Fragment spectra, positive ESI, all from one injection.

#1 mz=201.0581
mass:201.0577, abundance:100, label:C9H13O3S+ precursor
mass:165.0369, abundance:88, label:C9H9OS+
mass:183.0473, abundance:38, label:C9H11O2S+
mass:119.0493, abundance:12, label:C8H7O+
mass:137.0419, abundance:9, label:C8H9S+
mass:132.0569, abundance:9
mass:168.0238, abundance:8
mass:150.0135, abundance:6
mass:91.0544, abundance:5, label:C7H7+
mass:131.0492, abundance:5, label:C9H7O+
mass:107.0494, abundance:4, label:C7H7O+
mass:153.0367, abundance:3
mass:156.0478, abundance:3
mass:120.0572, abundance:3
mass:97.0651, abundance:3
mass:183.1011, abundance:3
mass:135.0439, abundance:3
mass:121.0650, abundance:2
mass:103.0545, abundance:2
mass:99.0443, abundance:2
mass:147.0264, abundance:2
mass:165.0905, abundance:2
Call: Best ion formula, uncertain: C9H13O3S+. Elutes at 2.9 min.

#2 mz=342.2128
mass:297.1546, abundance:100, label:C12H25O8+
mass:103.0391, abundance:93, label:C4H7O3+
mass:87.0442, abundance:92, label:C4H7O2+
mass:89.0598, abundance:65, label:C4H9O2+
mass:133.0860, abundance:30, label:C6H13O3+
mass:131.0701, abundance:30, label:C6H11O3+
mass:114.0912, abundance:27
mass:177.1125, abundance:23, label:C8H17O4+
mass:175.0965, abundance:23, label:C8H15O4+
mass:71.0492, abundance:22, label:C4H7O+
mass:251.1496, abundance:21, label:C11H23O6+
mass:279.1448, abundance:14, label:C12H23O7+
mass:70.0652, abundance:13
mass:163.0964, abundance:13, label:C7H15O4+
mass:314.1072, abundance:12
mass:157.0498, abundance:11, label:C7H9O4+
mass:191.0907, abundance:10
mass:126.0911, abundance:10
mass:157.0985, abundance:9
mass:130.1591, abundance:9
mass:84.0807, abundance:8
mass:269.1592, abundance:8, label:C11H25O7+
Call: The ion is C14H32NO8+. Elutes at 2.9 min.

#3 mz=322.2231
mass:115.0755, abundance:100, label:C6H11O2+
mass:97.0650, abundance:47, label:C6H9O+
mass:304.1179, abundance:43
mass:130.1587, abundance:29
mass:195.1379, abundance:27, label:C12H19O2+
mass:101.0601, abundance:23, label:C5H9O2+
mass:223.1333, abundance:21, label:C13H19O3+
mass:241.1076, abundance:15
mass:181.0860, abundance:15
mass:185.1174, abundance:14
mass:169.0859, abundance:13, label:C9H13O3+
mass:287.1122, abundance:11
mass:111.0444, abundance:11, label:C6H7O2+
mass:109.0650, abundance:11, label:C7H9O+
mass:127.0756, abundance:11, label:C7H11O2+
mass:153.0908, abundance:11, label:C9H13O2+
mass:83.0491, abundance:11, label:C5H7O+
mass:241.1432, abundance:10, label:C13H21O4+
mass:113.0599, abundance:10, label:C6H9O2+
mass:205.1231, abundance:10, label:C13H17O2+
mass:139.0751, abundance:10, label:C8H11O2+
mass:99.0443, abundance:9, label:C5H7O2+
Call: The ion is C15H32NO6+. Elutes at 3.1 min.

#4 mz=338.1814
mass:141.0909, abundance:100, label:C8H13O2+
mass:123.0806, abundance:66, label:C8H11O+
mass:81.0700, abundance:33, label:C6H9+
mass:95.0858, abundance:19, label:C7H11+
mass:85.0288, abundance:5, label:C4H5O2+
mass:97.0653, abundance:5, label:C6H9O+
mass:249.1235, abundance:4
mass:297.1306, abundance:3
mass:99.0443, abundance:3
mass:159.1015, abundance:2
mass:79.0541, abundance:2
mass:101.0601, abundance:2
mass:74.0963, abundance:2
Call: Ion C14H28NO8+, likely [M+NH4]+ of C14H24O8; structure open. Elutes at 3.2 min.

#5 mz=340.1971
mass:143.1067, abundance:100, label:C8H15O2+
mass:125.0961, abundance:53, label:C8H13O+
mass:97.1014, abundance:20, label:C7H13+
mass:281.0810, abundance:14
mass:161.1171, abundance:12, label:C8H17O3+
mass:83.0856, abundance:6, label:C6H11+
mass:217.1223, abundance:4
mass:55.0544, abundance:3
mass:85.0286, abundance:3
mass:107.0858, abundance:2
Call: Ion C14H30NO8+, likely [M+NH4]+ of C14H26O8; structure open. Class: Fatty Acyls. Elutes at 3.4 min.

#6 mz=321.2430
mass:81.0699, abundance:100, label:C6H9+
mass:121.1012, abundance:83, label:C9H13+
mass:95.0857, abundance:76, label:C7H11+
mass:107.0858, abundance:73, label:C8H11+
mass:93.0701, abundance:70, label:C7H9+
mass:109.1013, abundance:66, label:C8H13+
mass:321.2446, abundance:59, label:C20H33O3+ precursor
mass:123.1169, abundance:58, label:C9H15+
mass:97.0651, abundance:57, label:C6H9O+
mass:109.0649, abundance:55, label:C7H9O+
mass:303.2292, abundance:52
mass:303.1595, abundance:52
mass:147.1169, abundance:48, label:C11H15+
mass:119.0857, abundance:48, label:C9H11+
mass:125.0961, abundance:47
mass:133.1010, abundance:47, label:C10H13+
mass:135.1167, abundance:46, label:C10H15+
mass:111.0807, abundance:40, label:C7H11O+
mass:83.0492, abundance:38, label:C5H7O+
mass:99.0808, abundance:36
mass:99.0443, abundance:35
mass:123.0808, abundance:34, label:C8H11O+
Call: Tentative: 5-(1,2,4a,5-tetramethyl-7-oxo-3,4,8,8a-tetrahydro-2H-naphthalen-1-yl)-3-methylpentanoic acid (C20H32O3, [M+H]+), CC1=CC(=O)CC2C1(C)CCC(C)C2(C)CCC(C)CC(=O)O, or a close isomer. (Prenol lipids). Elutes at 4.7 min.

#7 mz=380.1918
mass:69.0335, abundance:100, label:C4H5O+
mass:155.0702, abundance:46, label:C8H11O3+
mass:87.0442, abundance:40, label:C4H7O2+
mass:173.0807, abundance:38, label:C8H13O4+
mass:259.1176, abundance:29, label:C12H19O6+
mass:59.0493, abundance:19, label:C3H7O+
mass:74.0964, abundance:17
mass:191.0912, abundance:14, label:C8H15O5+
mass:105.0549, abundance:12, label:C4H9O3+
mass:345.1541, abundance:8, label:C16H25O8+
mass:277.1283, abundance:6, label:C12H21O7+
mass:241.1071, abundance:3
mass:97.0651, abundance:3
mass:248.0969, abundance:2
Call: The ion is C16H30NO9+. Elutes at 4.7 min.

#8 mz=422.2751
mass:207.1743, abundance:100, label:C14H23O+
mass:189.1634, abundance:91, label:C14H21+
mass:225.1850, abundance:51, label:C14H25O2+
mass:97.1014, abundance:28, label:C7H13+
mass:109.1014, abundance:24, label:C8H13+
mass:133.1011, abundance:22, label:C10H13+
mass:123.1168, abundance:21, label:C9H15+
mass:69.0699, abundance:21, label:C5H9+
mass:83.0856, abundance:20, label:C6H11+
mass:74.0965, abundance:19
mass:95.0857, abundance:19, label:C7H11+
mass:81.0700, abundance:15, label:C6H9+
mass:111.1170, abundance:14, label:C8H15+
mass:165.1637, abundance:14, label:C12H21+
mass:85.0285, abundance:14, label:C4H5O2+
mass:119.0857, abundance:13, label:C9H11+
mass:147.1168, abundance:12, label:C11H15+
mass:107.0858, abundance:12, label:C8H11+
mass:151.1118, abundance:12, label:C10H15O+
mass:55.0544, abundance:10, label:C4H7+
mass:137.0960, abundance:10, label:C9H13O+
mass:123.0804, abundance:9, label:C8H11O+
Call: The ion is C20H40NO8+. Elutes at 5.2 min.

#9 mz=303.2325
mass:303.2305, abundance:100, label:C20H31O2+ precursor
mass:81.0701, abundance:75, label:C6H9+
mass:139.1116, abundance:59, label:C9H15O+
mass:111.0443, abundance:58, label:C6H7O2+
mass:165.0909, abundance:49, label:C10H13O2+
mass:121.1016, abundance:49, label:C9H13+
mass:101.0601, abundance:46, label:C5H9O2+
mass:129.0548, abundance:42
mass:189.1637, abundance:41, label:C14H21+
mass:93.0701, abundance:38, label:C7H9+
mass:107.0858, abundance:36, label:C8H11+
mass:95.0857, abundance:35, label:C7H11+
mass:119.0857, abundance:34, label:C9H11+
mass:147.1173, abundance:32, label:C11H15+
mass:157.1224, abundance:30, label:C9H17O2+
mass:69.0699, abundance:29, label:C5H9+
mass:159.1171, abundance:26, label:C12H15+
mass:285.2215, abundance:26, label:C20H29O+
mass:109.1015, abundance:26, label:C8H13+
mass:147.0653, abundance:25
mass:133.1012, abundance:24, label:C10H13+
mass:123.1169, abundance:24, label:C9H15+
Call: The ion is C20H31O2+. Elutes at 5.5 min.

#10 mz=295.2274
mass:95.0858, abundance:100, label:C7H11+
mass:277.2161, abundance:90, label:C18H29O2+
mass:125.0961, abundance:89, label:C8H13O+
mass:107.0858, abundance:83, label:C8H11+
mass:71.0491, abundance:69, label:C4H7O+
mass:81.0700, abundance:68, label:C6H9+
mass:295.2270, abundance:66, label:C18H31O3+ precursor
mass:147.1168, abundance:64, label:C11H15+
mass:123.1168, abundance:58, label:C9H15+
mass:121.1013, abundance:58, label:C9H13+
mass:109.1014, abundance:55, label:C8H13+
mass:259.2056, abundance:53, label:C18H27O+
mass:99.0443, abundance:48
mass:163.1480, abundance:46
mass:93.0701, abundance:40, label:C7H9+
mass:85.0649, abundance:39, label:C5H9O+
mass:205.1587, abundance:39
mass:187.1481, abundance:39
mass:201.1634, abundance:34, label:C15H21+
mass:105.0702, abundance:34, label:C8H9+
mass:139.1116, abundance:32, label:C9H15O+
mass:133.1011, abundance:30, label:C10H13+
Call: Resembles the [M+H]+ spectrum of Androstane-3,17-diol (CC12CCC3C(CCC4CC(O)CCC43C)C1CCC2O, m/z 293.2475); the precursor differs by +O -CH2. Ion C18H31O3+, neutral C18H30O3. The scaffold is a hypothesis. Elutes at 5.9 min.

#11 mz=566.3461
mass:267.1511, abundance:100
mass:89.0599, abundance:72, label:C4H9O2+
mass:133.0859, abundance:46, label:C6H13O3+
mass:549.3179, abundance:32, label:C27H50O9P+
mass:311.1773, abundance:30, label:C17H28O3P+
mass:57.0701, abundance:24, label:C4H9+
mass:355.2037, abundance:17
mass:177.1121, abundance:15, label:C8H17O4+
mass:130.1591, abundance:11, label:C8H20N+
mass:74.0965, abundance:10, label:C4H12N+
mass:183.0571, abundance:9
mass:566.3454, abundance:7, label:C27H53NO9P+ precursor
mass:227.2010, abundance:5, label:C14H27O2+
mass:155.0260, abundance:5
mass:199.0513, abundance:5, label:C9H12O3P+
mass:87.0441, abundance:4
mass:221.1393, abundance:3
mass:169.0417, abundance:3
mass:505.2918, abundance:2
Call: Precursor ion composition C27H53NO9P+; no structure assigned. Elutes at 8.6 min.

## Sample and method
Species named by the depositors: Cyanobacteria
Mass spectrometer: Q Exactive
Preparation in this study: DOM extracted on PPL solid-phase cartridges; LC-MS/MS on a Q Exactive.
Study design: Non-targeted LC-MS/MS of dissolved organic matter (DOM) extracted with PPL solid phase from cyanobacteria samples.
Extract: PPL solid phase extraction
Material: dissolved organic matter PPL extract
Project: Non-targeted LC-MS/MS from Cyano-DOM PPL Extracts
